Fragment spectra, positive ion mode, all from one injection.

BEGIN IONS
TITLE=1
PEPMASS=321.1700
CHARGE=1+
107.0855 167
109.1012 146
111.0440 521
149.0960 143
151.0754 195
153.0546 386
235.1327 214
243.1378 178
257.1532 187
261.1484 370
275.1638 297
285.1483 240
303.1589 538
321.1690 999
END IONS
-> Ion formula C18H25O5+; adduct and structure open. (p = 0.99). Eluted at 390 s.
Annotated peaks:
321.1690: C18H25O5+ (precursor)
303.1589: C18H23O4+ (loss of H2O)
285.1483: C18H21O3+ (loss of 2 H2O)
275.1638: C17H23O3+ (loss of CH2O2)
261.1484: C16H21O3+ (loss of C2H4O2)
257.1532: C17H21O2+ (loss of CH2O2 + H2O)
243.1378: C16H19O2+ (loss of C2H6O3)
235.1327: C14H19O3+ (loss of C4H6O2)
153.0546: C8H9O3+ (loss of C10H16O2)
151.0754: C9H11O2+ (loss of C9H14O3)
149.0960: C10H13O+ (loss of C8H12O4)
111.0440: C6H7O2+
109.1012: C8H13+
107.0855: C8H11+

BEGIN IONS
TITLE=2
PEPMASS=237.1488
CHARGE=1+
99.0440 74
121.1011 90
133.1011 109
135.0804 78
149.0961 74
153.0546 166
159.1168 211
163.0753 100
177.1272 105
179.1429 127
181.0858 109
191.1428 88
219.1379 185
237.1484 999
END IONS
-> Ion formula C14H21O3+; adduct and structure open. (p = 1.00). Eluted at 404 s.
Annotated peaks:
237.1484: C14H21O3+ (precursor)
219.1379: C14H19O2+ (loss of H2O)
191.1428: C13H19O+ (loss of CH2O2)
181.0858: C10H13O3+ (loss of C4H8)
179.1429: C12H19O+ (loss of C2H2O2)
177.1272: C12H17O+ (loss of C2H4O2)
163.0753: C10H11O2+ (loss of C4H10O)
159.1168: C12H15+ (loss of C2H6O3)
153.0546: C8H9O3+ (loss of C6H12)
149.0961: C10H13O+ (loss of C4H8O2)
135.0804: C9H11O+ (loss of C5H10O2)
133.1011: C10H13+ (loss of C4H8O3)
121.1011: C9H13+ (loss of C5H8O3)
99.0440: C5H7O2+ (loss of C9H14O)

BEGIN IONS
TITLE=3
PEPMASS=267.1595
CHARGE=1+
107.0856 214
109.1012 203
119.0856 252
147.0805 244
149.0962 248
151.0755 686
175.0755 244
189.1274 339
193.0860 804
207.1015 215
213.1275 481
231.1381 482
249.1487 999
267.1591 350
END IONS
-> Ion formula C15H23O4+; adduct and structure open. (p = 1.00). Eluted at 398 s.
Annotated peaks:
267.1591: C15H23O4+ (precursor)
249.1487: C15H21O3+ (loss of H2O)
231.1381: C15H19O2+ (loss of 2 H2O)
213.1275: C15H17O+ (loss of 3 H2O)
207.1015: C12H15O3+ (loss of C3H8O)
193.0860: C11H13O3+ (loss of C4H10O)
189.1274: C13H17O+ (loss of C2H6O3)
151.0755: C9H11O2+ (loss of C6H12O2)
149.0962: C10H13O+ (loss of C5H10O3)
147.0805: C10H11O+ (loss of C5H12O3)
119.0856: C9H11+ (loss of C6H12O4)
109.1012: C8H13+ (loss of C7H10O4)
107.0856: C8H11+ (loss of C7H12O4)

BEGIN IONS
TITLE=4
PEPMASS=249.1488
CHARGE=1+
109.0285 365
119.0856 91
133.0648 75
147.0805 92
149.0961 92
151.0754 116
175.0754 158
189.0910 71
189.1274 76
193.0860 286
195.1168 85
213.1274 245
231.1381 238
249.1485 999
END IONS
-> Ion formula C15H21O3+; adduct and structure open. (p = 1.00). Eluted at 396 s.
Annotated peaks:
249.1485: C15H21O3+ (precursor)
231.1381: C15H19O2+ (loss of H2O)
213.1274: C15H17O+ (loss of 2 H2O)
195.1168: C15H15+ (loss of 3 H2O)
193.0860: C11H13O3+ (loss of C4H8)
189.1274: C13H17O+ (loss of C2H4O2)
189.0910: C12H13O2+ (loss of C3H8O)
175.0754: C11H11O2+ (loss of C4H10O)
151.0754: C9H11O2+ (loss of C6H10O)
149.0961: C10H13O+ (loss of C5H8O2)
147.0805: C10H11O+ (loss of C5H10O2)
133.0648: C9H9O+ (loss of C6H12O2)
119.0856: C9H11+ (loss of C6H10O3)
109.0285: C6H5O2+ (loss of C9H16O)

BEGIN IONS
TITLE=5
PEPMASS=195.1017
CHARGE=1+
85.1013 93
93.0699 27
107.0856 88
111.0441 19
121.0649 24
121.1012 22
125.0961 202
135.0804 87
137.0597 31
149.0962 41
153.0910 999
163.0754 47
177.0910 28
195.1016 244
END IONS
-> Ion formula C11H15O3+; adduct and structure open. (p = 1.00). Eluted at 394 s.
Annotated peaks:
195.1016: C11H15O3+ (precursor)
163.0754: C10H11O2+ (loss of CH4O)
153.0910: C9H13O2+ (loss of C2H2O)
149.0962: C10H13O+ (loss of CH2O2)
135.0804: C9H11O+ (loss of C2H4O2)
125.0961: C8H13O+ (loss of C3H2O2)
107.0856: C8H11+ (loss of C3H4O3)

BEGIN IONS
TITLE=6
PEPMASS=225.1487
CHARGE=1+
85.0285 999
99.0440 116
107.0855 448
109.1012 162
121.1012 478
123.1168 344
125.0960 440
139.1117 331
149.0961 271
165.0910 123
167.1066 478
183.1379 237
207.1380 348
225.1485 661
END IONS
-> Ion formula C13H21O3+; adduct and structure open. (p = 1.00). Eluted at 404 s.
Annotated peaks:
225.1485: C13H21O3+ (precursor)
207.1380: C13H19O2+ (loss of H2O)
183.1379: C11H19O2+ (loss of C2H2O)
167.1066: C10H15O2+ (loss of C3H6O)
165.0910: C10H13O2+ (loss of C3H8O)
149.0961: C10H13O+ (loss of C3H8O2)
139.1117: C9H15O+ (loss of C4H6O2)
125.0960: C8H13O+ (loss of C5H8O2)
123.1168: C9H15+ (loss of C4H6O3)
121.1012: C9H13+ (loss of C4H8O3)
109.1012: C8H13+ (loss of C5H8O3)
107.0855: C8H11+ (loss of C5H10O3)
99.0440: C5H7O2+ (loss of C8H14O)
85.0285: C4H5O2+ (loss of C9H16O)

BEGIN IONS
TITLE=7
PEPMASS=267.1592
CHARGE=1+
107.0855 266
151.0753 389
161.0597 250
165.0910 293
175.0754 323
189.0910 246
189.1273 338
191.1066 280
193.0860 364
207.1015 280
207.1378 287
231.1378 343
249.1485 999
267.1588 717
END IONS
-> Ion formula C15H23O4+; adduct and structure open. (p = 1.00). Eluted at 404 s.
Annotated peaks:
267.1588: C15H23O4+ (precursor)
249.1485: C15H21O3+ (loss of H2O)
231.1378: C15H19O2+ (loss of 2 H2O)
207.1378: C13H19O2+ (loss of C2H4O2)
207.1015: C12H15O3+ (loss of C3H8O)
193.0860: C11H13O3+ (loss of C4H10O)
191.1066: C12H15O2+ (loss of C3H8O2)
189.1273: C13H17O+ (loss of C2H6O3)
189.0910: C12H13O2+ (loss of C3H10O2)
165.0910: C10H13O2+ (loss of C5H10O2)
151.0753: C9H11O2+ (loss of C6H12O2)
107.0855: C8H11+ (loss of C7H12O4)

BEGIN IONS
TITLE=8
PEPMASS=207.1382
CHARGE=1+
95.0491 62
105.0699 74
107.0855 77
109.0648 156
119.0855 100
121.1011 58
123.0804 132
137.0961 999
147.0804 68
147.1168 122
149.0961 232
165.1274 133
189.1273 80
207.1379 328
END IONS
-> Ion formula C13H19O2+; adduct and structure open. (p = 0.99). Eluted at 393 s.
Annotated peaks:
207.1379: C13H19O2+ (precursor)
189.1273: C13H17O+ (loss of H2O)
165.1274: C11H17O+ (loss of C2H2O)
149.0961: C10H13O+ (loss of C3H6O)
147.1168: C11H15+ (loss of C2H4O2)
147.0804: C10H11O+ (loss of C3H8O)
137.0961: C9H13O+ (loss of C4H6O)
123.0804: C8H11O+ (loss of C5H8O)
121.1011: C9H13+ (loss of C4H6O2)
119.0855: C9H11+ (loss of C4H8O2)
109.0648: C7H9O+ (loss of C6H10O)
107.0855: C8H11+ (loss of C5H8O2)
105.0699: C8H9+ (loss of C5H10O2)
95.0491: C6H7O+ (loss of C7H12O)

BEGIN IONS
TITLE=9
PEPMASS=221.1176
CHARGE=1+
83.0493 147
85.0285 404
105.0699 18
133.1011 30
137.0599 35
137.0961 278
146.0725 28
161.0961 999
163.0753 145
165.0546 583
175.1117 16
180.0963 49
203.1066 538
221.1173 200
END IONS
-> Ion formula C13H17O3+; adduct and structure open. (p = 1.00). Eluted at 398 s.
Annotated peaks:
221.1173: C13H17O3+ (precursor)
203.1066: C13H15O2+ (loss of H2O)
165.0546: C9H9O3+ (loss of C4H8)
163.0753: C10H11O2+ (loss of C3H6O)
161.0961: C11H13O+ (loss of C2H4O2)
137.0961: C9H13O+ (loss of C4H4O2)
85.0285: C4H5O2+ (loss of C9H12O)
83.0493: C5H7O+ (loss of C8H10O2)

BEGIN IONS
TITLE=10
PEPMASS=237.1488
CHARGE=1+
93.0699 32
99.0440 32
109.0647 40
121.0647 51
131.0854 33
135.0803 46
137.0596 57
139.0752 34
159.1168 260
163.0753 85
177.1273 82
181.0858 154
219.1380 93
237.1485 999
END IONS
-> Likely formula C14H20O3 ([M+H]+, ion C14H21O3+). (p = 0.90). Eluted at 399 s.
Annotated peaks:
237.1485: C14H21O3+ (precursor)
219.1380: C14H19O2+ (loss of H2O)
181.0858: C10H13O3+ (loss of C4H8)
177.1273: C12H17O+ (loss of C2H4O2)
163.0753: C10H11O2+ (loss of C4H10O)
159.1168: C12H15+ (loss of C2H6O3)
139.0752: C8H11O2+ (loss of C6H10O)
137.0596: C8H9O2+ (loss of C6H12O)
135.0803: C9H11O+ (loss of C5H10O2)
131.0854: C10H11+ (loss of C4H10O3)
121.0647: C8H9O+ (loss of C6H12O2)
109.0647: C7H9O+ (loss of C7H12O2)
99.0440: C5H7O2+ (loss of C9H14O)
93.0699: C7H9+ (loss of C7H12O3)

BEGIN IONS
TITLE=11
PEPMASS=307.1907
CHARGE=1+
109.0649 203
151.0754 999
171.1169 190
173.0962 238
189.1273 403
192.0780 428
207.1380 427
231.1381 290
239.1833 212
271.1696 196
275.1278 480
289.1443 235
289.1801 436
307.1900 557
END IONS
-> Ion formula C18H27O4+; adduct and structure open. (p = 0.97). Eluted at 401 s.
Annotated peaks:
307.1900: C18H27O4+ (precursor)
289.1801: C18H25O3+ (loss of H2O)
271.1696: C18H23O2+ (loss of 2 H2O)
231.1381: C15H19O2+ (loss of C3H8O2)
207.1380: C13H19O2+ (loss of C5H8O2)
192.0780: C11H12O3+•
189.1273: C13H17O+ (loss of C5H10O3)
173.0962: C12H13O+ (loss of C6H14O3)
171.1169: C13H15+ (loss of C5H12O4)
151.0754: C9H11O2+ (loss of C9H16O2)
109.0649: C7H9O+ (loss of C11H18O3)

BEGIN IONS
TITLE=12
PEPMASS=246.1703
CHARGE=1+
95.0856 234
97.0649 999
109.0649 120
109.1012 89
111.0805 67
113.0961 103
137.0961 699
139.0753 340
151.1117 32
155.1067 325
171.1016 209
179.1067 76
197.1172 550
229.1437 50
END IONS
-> Ion formula C12H24NO4+; adduct and structure open. (p = 1.00). Eluted at 394 s.
Annotated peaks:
229.1437: C12H21O4+ (loss of NH3)
197.1172: C11H17O3+ (loss of CH7NO)
179.1067: C11H15O2+ (loss of CH9NO2)
171.1016: C9H15O3+ (loss of C3H9NO)
155.1067: C9H15O2+ (loss of C3H9NO2)
137.0961: C9H13O+ (loss of C3H11NO3)
113.0961: C7H13O+ (loss of C5H11NO3)
111.0805: C7H11O+ (loss of C5H13NO3)
109.1012: C8H13+ (loss of C4H11NO4)
109.0649: C7H9O+ (loss of C5H15NO3)
97.0649: C6H9O+ (loss of C6H15NO3)
95.0856: C7H11+ (loss of C5H13NO4)

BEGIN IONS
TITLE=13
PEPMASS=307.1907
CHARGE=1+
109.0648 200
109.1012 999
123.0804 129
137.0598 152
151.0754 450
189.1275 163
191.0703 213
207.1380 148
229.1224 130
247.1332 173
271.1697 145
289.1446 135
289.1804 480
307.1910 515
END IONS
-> Ion formula C18H27O4+; adduct and structure open. (p = 0.99). Eluted at 395 s.
Annotated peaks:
307.1910: C18H27O4+ (precursor)
289.1804: C18H25O3+ (loss of H2O)
271.1697: C18H23O2+ (loss of 2 H2O)
247.1332: C15H19O3+ (loss of C3H8O)
229.1224: C15H17O2+ (loss of C3H10O2)
207.1380: C13H19O2+ (loss of C5H8O2)
191.0703: C11H11O3+ (loss of C7H16O)
189.1275: C13H17O+ (loss of C5H10O3)
151.0754: C9H11O2+ (loss of C9H16O2)
137.0598: C8H9O2+ (loss of C10H18O2)
123.0804: C8H11O+ (loss of C10H16O3)
109.1012: C8H13+ (loss of C10H14O4)
109.0648: C7H9O+ (loss of C11H18O3)

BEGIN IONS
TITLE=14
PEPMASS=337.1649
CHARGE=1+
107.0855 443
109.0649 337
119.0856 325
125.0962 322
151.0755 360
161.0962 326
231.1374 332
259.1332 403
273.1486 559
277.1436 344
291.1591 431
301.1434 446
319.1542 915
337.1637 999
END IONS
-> Ion formula C18H25O6+; adduct and structure open. (p = 1.00). Eluted at 401 s.
Annotated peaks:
337.1637: C18H25O6+ (precursor)
319.1542: C18H23O5+ (loss of H2O)
301.1434: C18H21O4+ (loss of 2 H2O)
291.1591: C17H23O4+ (loss of CH2O2)
277.1436: C16H21O4+ (loss of C2H4O2)
273.1486: C17H21O3+ (loss of CH2O2 + H2O)
259.1332: C16H19O3+ (loss of C2H6O3)
231.1374: C15H19O2+ (loss of C3H6O4)
161.0962: C11H13O+ (loss of C7H12O5)
151.0755: C9H11O2+ (loss of C9H14O4)
125.0962: C8H13O+
119.0856: C9H11+
109.0649: C7H9O+
107.0855: C8H11+

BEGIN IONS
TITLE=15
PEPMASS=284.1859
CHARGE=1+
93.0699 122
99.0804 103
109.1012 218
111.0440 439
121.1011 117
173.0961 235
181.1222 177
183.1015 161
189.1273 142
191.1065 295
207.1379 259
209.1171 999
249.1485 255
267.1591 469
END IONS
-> Likely formula C15H22O4 ([M+NH4]+, ion C15H26NO4+). (p = 1.00). Eluted at 401 s.
Annotated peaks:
267.1591: C15H23O4+ (loss of NH3)
249.1485: C15H21O3+ (loss of H2O + NH3)
209.1171: C12H17O3+ (loss of C3H9NO)
207.1379: C13H19O2+ (loss of C2H7NO2)
191.1065: C12H15O2+ (loss of C3H11NO2)
189.1273: C13H17O+ (loss of C2H9NO3)
183.1015: C10H15O3+ (loss of C5H11NO)
181.1222: C11H17O2+ (loss of C4H9NO2)
173.0961: C12H13O+ (loss of C3H13NO3)
121.1011: C9H13+ (loss of C6H13NO4)
111.0440: C6H7O2+ (loss of C9H19NO2)
109.1012: C8H13+ (loss of C7H13NO4)
99.0804: C6H11O+ (loss of C9H15NO3)
93.0699: C7H9+ (loss of C8H17NO4)

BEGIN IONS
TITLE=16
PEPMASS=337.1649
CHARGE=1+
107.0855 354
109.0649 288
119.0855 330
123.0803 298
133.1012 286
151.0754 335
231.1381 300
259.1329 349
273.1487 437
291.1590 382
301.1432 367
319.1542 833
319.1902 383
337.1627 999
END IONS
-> Ion formula C18H25O6+; adduct and structure open. (p = 0.99). Eluted at 407 s.
Annotated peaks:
337.1627: C18H25O6+ (precursor)
319.1542: C18H23O5+ (loss of H2O)
301.1432: C18H21O4+ (loss of 2 H2O)
291.1590: C17H23O4+ (loss of CH2O2)
273.1487: C17H21O3+ (loss of CH2O2 + H2O)
259.1329: C16H19O3+ (loss of C2H6O3)
231.1381: C15H19O2+ (loss of C3H6O4)
151.0754: C9H11O2+ (loss of C9H14O4)
133.1012: C10H13+
123.0803: C8H11O+
119.0855: C9H11+
109.0649: C7H9O+
107.0855: C8H11+

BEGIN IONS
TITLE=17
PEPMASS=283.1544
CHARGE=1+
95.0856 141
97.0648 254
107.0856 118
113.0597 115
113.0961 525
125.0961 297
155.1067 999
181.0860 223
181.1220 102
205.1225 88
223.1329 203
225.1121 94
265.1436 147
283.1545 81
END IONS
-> Ion formula C15H23O5+; adduct and structure open. (p = 1.00). Eluted at 395 s.
Annotated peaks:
283.1545: C15H23O5+ (precursor)
265.1436: C15H21O4+ (loss of H2O)
225.1121: C12H17O4+ (loss of C3H6O)
223.1329: C13H19O3+ (loss of C2H4O2)
205.1225: C13H17O2+ (loss of C2H6O3)
181.1220: C11H17O2+ (loss of C4H6O3)
181.0860: C10H13O3+ (loss of C5H10O2)
155.1067: C9H15O2+ (loss of C6H8O3)
125.0961: C8H13O+ (loss of C7H10O4)
113.0961: C7H13O+ (loss of C8H10O4)
113.0597: C6H9O2+ (loss of C9H14O3)
107.0856: C8H11+ (loss of C7H12O5)
97.0648: C6H9O+ (loss of C9H14O4)
95.0856: C7H11+ (loss of C8H12O5)

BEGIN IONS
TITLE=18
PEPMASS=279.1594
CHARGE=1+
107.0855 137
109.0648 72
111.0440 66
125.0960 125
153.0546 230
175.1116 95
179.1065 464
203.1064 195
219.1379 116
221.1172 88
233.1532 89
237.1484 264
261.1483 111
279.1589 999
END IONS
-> Ion formula C16H23O4+; adduct and structure open. (p = 1.00). Eluted at 405 s.
Annotated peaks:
279.1589: C16H23O4+ (precursor)
261.1483: C16H21O3+ (loss of H2O)
237.1484: C14H21O3+ (loss of C2H2O)
233.1532: C15H21O2+ (loss of CH2O2)
221.1172: C13H17O3+ (loss of C3H6O)
219.1379: C14H19O2+ (loss of C2H4O2)
203.1064: C13H15O2+ (loss of C3H8O2)
179.1065: C11H15O2+ (loss of C5H8O2)
175.1116: C12H15O+ (loss of C4H8O3)
153.0546: C8H9O3+ (loss of C8H14O)
125.0960: C8H13O+ (loss of C8H10O3)
111.0440: C6H7O2+ (loss of C10H16O2)
109.0648: C7H9O+ (loss of C9H14O3)
107.0855: C8H11+ (loss of C8H12O4)

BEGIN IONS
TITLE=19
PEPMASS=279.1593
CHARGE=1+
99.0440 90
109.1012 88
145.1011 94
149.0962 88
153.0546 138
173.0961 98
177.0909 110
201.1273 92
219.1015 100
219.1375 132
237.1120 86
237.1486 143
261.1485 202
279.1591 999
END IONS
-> Ion formula C16H23O4+; adduct and structure open. (p = 1.00). Eluted at 390 s.
Annotated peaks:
279.1591: C16H23O4+ (precursor)
261.1485: C16H21O3+ (loss of H2O)
237.1486: C14H21O3+ (loss of C2H2O)
237.1120: C13H17O4+ (loss of C3H6)
219.1375: C14H19O2+ (loss of C2H4O2)
219.1015: C13H15O3+ (loss of C3H8O)
201.1273: C14H17O+ (loss of C2H6O3)
177.0909: C11H13O2+ (loss of C5H10O2)
173.0961: C12H13O+ (loss of C4H10O3)
153.0546: C8H9O3+ (loss of C8H14O)
149.0962: C10H13O+ (loss of C6H10O3)
145.1011: C11H13+ (loss of C5H10O4)
109.1012: C8H13+ (loss of C8H10O4)
99.0440: C5H7O2+ (loss of C11H16O2)

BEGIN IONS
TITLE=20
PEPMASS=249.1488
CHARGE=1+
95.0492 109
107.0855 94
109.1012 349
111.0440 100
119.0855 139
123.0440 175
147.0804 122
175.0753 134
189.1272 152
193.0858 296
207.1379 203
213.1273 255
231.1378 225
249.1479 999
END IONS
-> Ion formula C15H21O3+; adduct and structure open. (p = 1.00). Eluted at 402 s.
Annotated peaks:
249.1479: C15H21O3+ (precursor)
231.1378: C15H19O2+ (loss of H2O)
213.1273: C15H17O+ (loss of 2 H2O)
207.1379: C13H19O2+ (loss of C2H2O)
193.0858: C11H13O3+ (loss of C4H8)
189.1272: C13H17O+ (loss of C2H4O2)
175.0753: C11H11O2+ (loss of C4H10O)
147.0804: C10H11O+ (loss of C5H10O2)
123.0440: C7H7O2+ (loss of C8H14O)
119.0855: C9H11+ (loss of C6H10O3)
111.0440: C6H7O2+ (loss of C9H14O)
109.1012: C8H13+ (loss of C7H8O3)
107.0855: C8H11+ (loss of C7H10O3)
95.0492: C6H7O+ (loss of C9H14O2)

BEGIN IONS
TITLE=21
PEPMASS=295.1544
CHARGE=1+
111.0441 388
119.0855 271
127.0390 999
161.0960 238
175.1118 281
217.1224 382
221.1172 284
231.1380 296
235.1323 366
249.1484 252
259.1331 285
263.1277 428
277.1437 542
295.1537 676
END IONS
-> Likely formula C16H22O5 ([M+H]+, ion C16H23O5+). (p = 0.88). Eluted at 400 s.
Annotated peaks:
295.1537: C16H23O5+ (precursor)
277.1437: C16H21O4+ (loss of H2O)
263.1277: C15H19O4+ (loss of CH4O)
259.1331: C16H19O3+ (loss of 2 H2O)
249.1484: C15H21O3+ (loss of CH2O2)
235.1323: C14H19O3+ (loss of C2H4O2)
231.1380: C15H19O2+ (loss of CH2O2 + H2O)
221.1172: C13H17O3+ (loss of C3H6O2)
217.1224: C14H17O2+ (loss of C2H6O3)
175.1118: C12H15O+ (loss of C4H8O4)
161.0960: C11H13O+ (loss of C5H10O4)
127.0390: C6H7O3+ (loss of C10H16O2)
119.0855: C9H11+ (loss of C7H12O5)
111.0441: C6H7O2+ (loss of C10H16O3)

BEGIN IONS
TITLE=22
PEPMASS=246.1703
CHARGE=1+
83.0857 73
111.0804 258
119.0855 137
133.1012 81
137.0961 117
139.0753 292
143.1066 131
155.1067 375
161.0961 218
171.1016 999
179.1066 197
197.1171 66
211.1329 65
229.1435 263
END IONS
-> Likely formula C12H20O4 ([M+NH4]+, ion C12H24NO4+). (p = 0.98). Eluted at 389 s.
Annotated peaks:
229.1435: C12H21O4+ (loss of NH3)
211.1329: C12H19O3+ (loss of H2O + NH3)
197.1171: C11H17O3+ (loss of CH7NO)
179.1066: C11H15O2+ (loss of CH9NO2)
171.1016: C9H15O3+ (loss of C3H9NO)
161.0961: C11H13O+ (loss of CH11NO3)
155.1067: C9H15O2+ (loss of C3H9NO2)
143.1066: C8H15O2+ (loss of C4H9NO2)
137.0961: C9H13O+ (loss of C3H11NO3)
133.1012: C10H13+ (loss of C2H11NO4)
119.0855: C9H11+ (loss of C3H13NO4)
111.0804: C7H11O+ (loss of C5H13NO3)
83.0857: C6H11+ (loss of C6H13NO4)

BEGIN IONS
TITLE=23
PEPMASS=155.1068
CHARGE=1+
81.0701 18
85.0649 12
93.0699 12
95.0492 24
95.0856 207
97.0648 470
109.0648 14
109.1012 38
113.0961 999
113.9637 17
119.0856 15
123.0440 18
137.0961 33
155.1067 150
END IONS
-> Ion formula C9H15O2+; adduct and structure open. (p = 1.00). Eluted at 396 s.
Annotated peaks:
155.1067: C9H15O2+ (precursor)
113.0961: C7H13O+ (loss of C2H2O)
97.0648: C6H9O+ (loss of C3H6O)
95.0856: C7H11+ (loss of C2H4O2)

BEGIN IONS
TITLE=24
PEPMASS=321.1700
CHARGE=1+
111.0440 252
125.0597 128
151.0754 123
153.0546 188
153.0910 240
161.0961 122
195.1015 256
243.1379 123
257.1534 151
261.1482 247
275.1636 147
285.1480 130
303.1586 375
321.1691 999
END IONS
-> Ion formula C18H25O5+; adduct and structure open. (p = 0.99). Eluted at 402 s.
Annotated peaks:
321.1691: C18H25O5+ (precursor)
303.1586: C18H23O4+ (loss of H2O)
285.1480: C18H21O3+ (loss of 2 H2O)
275.1636: C17H23O3+ (loss of CH2O2)
261.1482: C16H21O3+ (loss of C2H4O2)
257.1534: C17H21O2+ (loss of CH2O2 + H2O)
243.1379: C16H19O2+ (loss of C2H6O3)
195.1015: C11H15O3+ (loss of C7H10O2)
161.0961: C11H13O+ (loss of C7H12O4)
153.0910: C9H13O2+ (loss of C9H12O3)
153.0546: C8H9O3+ (loss of C10H16O2)
151.0754: C9H11O2+ (loss of C9H14O3)
125.0597: C7H9O2+ (loss of C11H16O3)
111.0440: C6H7O2+

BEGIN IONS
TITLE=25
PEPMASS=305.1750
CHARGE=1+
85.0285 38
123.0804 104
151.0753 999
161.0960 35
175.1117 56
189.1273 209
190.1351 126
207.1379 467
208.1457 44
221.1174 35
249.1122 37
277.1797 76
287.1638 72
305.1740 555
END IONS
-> Ion formula C18H25O4+; adduct and structure open. (p = 0.99). Eluted at 405 s.
Annotated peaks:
305.1740: C18H25O4+ (precursor)
287.1638: C18H23O3+ (loss of H2O)
277.1797: C17H25O3+ (loss of CO)
207.1379: C13H19O2+ (loss of C5H6O2)
190.1351: C13H18O+•
189.1273: C13H17O+ (loss of C5H8O3)
175.1117: C12H15O+ (loss of C6H10O3)
151.0753: C9H11O2+ (loss of C9H14O2)
123.0804: C8H11O+ (loss of C10H14O3)

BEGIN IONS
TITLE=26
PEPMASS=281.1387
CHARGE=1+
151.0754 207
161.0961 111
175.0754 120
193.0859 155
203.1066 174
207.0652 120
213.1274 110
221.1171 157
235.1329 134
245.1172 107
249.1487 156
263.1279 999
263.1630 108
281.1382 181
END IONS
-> Ion formula C15H21O5+; adduct and structure open. (p = 1.00). Eluted at 399 s.
Annotated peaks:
281.1382: C15H21O5+ (precursor)
263.1279: C15H19O4+ (loss of H2O)
245.1172: C15H17O3+ (loss of 2 H2O)
235.1329: C14H19O3+ (loss of CH2O2)
221.1171: C13H17O3+ (loss of C2H4O2)
207.0652: C11H11O4+ (loss of C4H10O)
203.1066: C13H15O2+ (loss of C2H6O3)
193.0859: C11H13O3+ (loss of C4H8O2)
175.0754: C11H11O2+ (loss of C4H10O3)
161.0961: C11H13O+ (loss of C4H8O4)
151.0754: C9H11O2+ (loss of C6H10O3)

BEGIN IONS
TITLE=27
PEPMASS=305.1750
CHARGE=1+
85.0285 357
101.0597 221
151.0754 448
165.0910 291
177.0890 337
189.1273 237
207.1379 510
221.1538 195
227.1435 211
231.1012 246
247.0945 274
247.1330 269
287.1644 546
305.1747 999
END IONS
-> Ion formula C18H25O4+; adduct and structure open. (p = 1.00). Eluted at 397 s.
Annotated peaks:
305.1747: C18H25O4+ (precursor)
287.1644: C18H23O3+ (loss of H2O)
247.1330: C15H19O3+ (loss of C3H6O)
231.1012: C14H15O3+ (loss of C4H10O)
227.1435: C16H19O+ (loss of C2H6O3)
221.1538: C14H21O2+ (loss of C4H4O2)
207.1379: C13H19O2+ (loss of C5H6O2)
189.1273: C13H17O+ (loss of C5H8O3)
165.0910: C10H13O2+ (loss of C8H12O2)
151.0754: C9H11O2+ (loss of C9H14O2)
101.0597: C5H9O2+
85.0285: C4H5O2+

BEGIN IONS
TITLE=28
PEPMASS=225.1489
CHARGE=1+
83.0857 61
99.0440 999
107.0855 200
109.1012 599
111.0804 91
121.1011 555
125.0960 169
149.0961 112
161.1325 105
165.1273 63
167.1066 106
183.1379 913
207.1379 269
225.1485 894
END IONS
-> Likely formula C13H20O3 ([M+H]+, ion C13H21O3+). (p = 0.82). Eluted at 398 s.
Annotated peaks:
225.1485: C13H21O3+ (precursor)
207.1379: C13H19O2+ (loss of H2O)
183.1379: C11H19O2+ (loss of C2H2O)
167.1066: C10H15O2+ (loss of C3H6O)
165.1273: C11H17O+ (loss of C2H4O2)
161.1325: C12H17+ (loss of CH2O2 + H2O)
149.0961: C10H13O+ (loss of C3H8O2)
125.0960: C8H13O+ (loss of C5H8O2)
121.1011: C9H13+ (loss of C4H8O3)
111.0804: C7H11O+ (loss of C6H10O2)
109.1012: C8H13+ (loss of C5H8O3)
107.0855: C8H11+ (loss of C5H10O3)
99.0440: C5H7O2+ (loss of C8H14O)
83.0857: C6H11+ (loss of C7H10O3)

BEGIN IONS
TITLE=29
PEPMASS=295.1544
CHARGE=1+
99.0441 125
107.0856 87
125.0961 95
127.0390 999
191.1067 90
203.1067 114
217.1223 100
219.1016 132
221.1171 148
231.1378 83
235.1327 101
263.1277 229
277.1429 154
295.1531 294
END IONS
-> Likely formula C16H22O5 ([M+H]+, ion C16H23O5+). (p = 0.91). Eluted at 387 s.
Annotated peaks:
295.1531: C16H23O5+ (precursor)
277.1429: C16H21O4+ (loss of H2O)
263.1277: C15H19O4+ (loss of CH4O)
235.1327: C14H19O3+ (loss of C2H4O2)
231.1378: C15H19O2+ (loss of CH2O2 + H2O)
221.1171: C13H17O3+ (loss of C3H6O2)
219.1016: C13H15O3+ (loss of C3H8O2)
217.1223: C14H17O2+ (loss of C2H6O3)
203.1067: C13H15O2+ (loss of C3H8O3)
191.1067: C12H15O2+ (loss of C4H8O3)
127.0390: C6H7O3+ (loss of C10H16O2)
125.0961: C8H13O+ (loss of C8H10O4)
107.0856: C8H11+ (loss of C8H12O5)
99.0441: C5H7O2+ (loss of C11H16O3)

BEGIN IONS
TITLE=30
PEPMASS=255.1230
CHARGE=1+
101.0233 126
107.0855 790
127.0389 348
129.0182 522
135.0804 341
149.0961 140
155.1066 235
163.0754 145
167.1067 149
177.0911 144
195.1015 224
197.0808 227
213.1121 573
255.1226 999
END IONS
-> Ion formula C13H19O5+; adduct and structure open. (p = 0.99). Eluted at 393 s.
Annotated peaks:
255.1226: C13H19O5+ (precursor)
213.1121: C11H17O4+ (loss of C2H2O)
197.0808: C10H13O4+ (loss of C3H6O)
195.1015: C11H15O3+ (loss of C2H4O2)
177.0911: C11H13O2+ (loss of C2H6O3)
167.1067: C10H15O2+ (loss of C3H4O3)
163.0754: C10H11O2+ (loss of C3H8O3)
155.1066: C9H15O2+ (loss of C4H4O3)
149.0961: C10H13O+ (loss of C3H6O4)
135.0804: C9H11O+ (loss of C4H8O4)
129.0182: C5H5O4+ (loss of C8H14O)
127.0389: C6H7O3+ (loss of C7H12O2)
107.0855: C8H11+ (loss of C5H8O5)
101.0233: C4H5O3+ (loss of C9H14O2)

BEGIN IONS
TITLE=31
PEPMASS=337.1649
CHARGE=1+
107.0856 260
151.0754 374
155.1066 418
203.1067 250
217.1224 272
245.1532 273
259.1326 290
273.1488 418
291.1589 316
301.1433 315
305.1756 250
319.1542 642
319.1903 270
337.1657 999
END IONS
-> Ion formula C18H25O6+; adduct and structure open. (p = 0.97). Eluted at 392 s.
Annotated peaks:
337.1657: C18H25O6+ (precursor)
319.1542: C18H23O5+ (loss of H2O)
301.1433: C18H21O4+ (loss of 2 H2O)
291.1589: C17H23O4+ (loss of CH2O2)
273.1488: C17H21O3+ (loss of CH2O2 + H2O)
259.1326: C16H19O3+ (loss of C2H6O3)
245.1532: C16H21O2+ (loss of C2H4O4)
217.1224: C14H17O2+ (loss of C4H8O4)
203.1067: C13H15O2+ (loss of C5H10O4)
155.1066: C9H15O2+ (loss of C9H10O4)
151.0754: C9H11O2+ (loss of C9H14O4)
107.0856: C8H11+

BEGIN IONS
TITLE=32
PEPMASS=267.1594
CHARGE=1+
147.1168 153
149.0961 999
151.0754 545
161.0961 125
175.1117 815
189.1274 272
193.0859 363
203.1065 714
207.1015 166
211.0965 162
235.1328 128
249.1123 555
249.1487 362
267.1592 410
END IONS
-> Ion formula C15H23O4+; adduct and structure open. (p = 1.00). Eluted at 390 s.
Annotated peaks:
267.1592: C15H23O4+ (precursor)
249.1487: C15H21O3+ (loss of H2O)
235.1328: C14H19O3+ (loss of CH4O)
211.0965: C11H15O4+ (loss of C4H8)
207.1015: C12H15O3+ (loss of C3H8O)
203.1065: C13H15O2+ (loss of C2H8O2)
193.0859: C11H13O3+ (loss of C4H10O)
189.1274: C13H17O+ (loss of C2H6O3)
175.1117: C12H15O+ (loss of C3H8O3)
161.0961: C11H13O+ (loss of C4H10O3)
151.0754: C9H11O2+ (loss of C6H12O2)
149.0961: C10H13O+ (loss of C5H10O3)
147.1168: C11H15+ (loss of C4H8O4)

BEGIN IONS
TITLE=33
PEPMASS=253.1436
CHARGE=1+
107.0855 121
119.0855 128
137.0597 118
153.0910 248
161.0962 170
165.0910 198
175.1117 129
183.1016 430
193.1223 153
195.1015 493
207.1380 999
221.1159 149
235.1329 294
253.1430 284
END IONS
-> Likely formula C14H20O4 ([M+H]+, ion C14H21O4+). (p = 0.83). Eluted at 406 s.
Annotated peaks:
253.1430: C14H21O4+ (precursor)
235.1329: C14H19O3+ (loss of H2O)
207.1380: C13H19O2+ (loss of CH2O2)
195.1015: C11H15O3+ (loss of C3H6O)
193.1223: C12H17O2+ (loss of C2H4O2)
183.1016: C10H15O3+ (loss of C4H6O)
175.1117: C12H15O+ (loss of C2H6O3)
165.0910: C10H13O2+ (loss of C4H8O2)
161.0962: C11H13O+ (loss of C3H8O3)
153.0910: C9H13O2+ (loss of C5H8O2)
137.0597: C8H9O2+ (loss of C6H12O2)
119.0855: C9H11+ (loss of C5H10O4)
107.0855: C8H11+ (loss of C6H10O4)
Chance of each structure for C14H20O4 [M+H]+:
Flavesone, CC(C)C(=O)C1C(=O)C(C)(C)C(=O)C(C)(C)C1=O 0.06
COC1=C(C)C(O)=C(C(=O)C(C)C)C(=O)C1(C)C 0.06
not listed 0.88

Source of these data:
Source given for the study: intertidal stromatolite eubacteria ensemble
Mass spectrometer: Q Exactive
Site: S9
Material: pool water (dissolved organic matter)
Extract: methanol (100%)
Setting: marine water
Method: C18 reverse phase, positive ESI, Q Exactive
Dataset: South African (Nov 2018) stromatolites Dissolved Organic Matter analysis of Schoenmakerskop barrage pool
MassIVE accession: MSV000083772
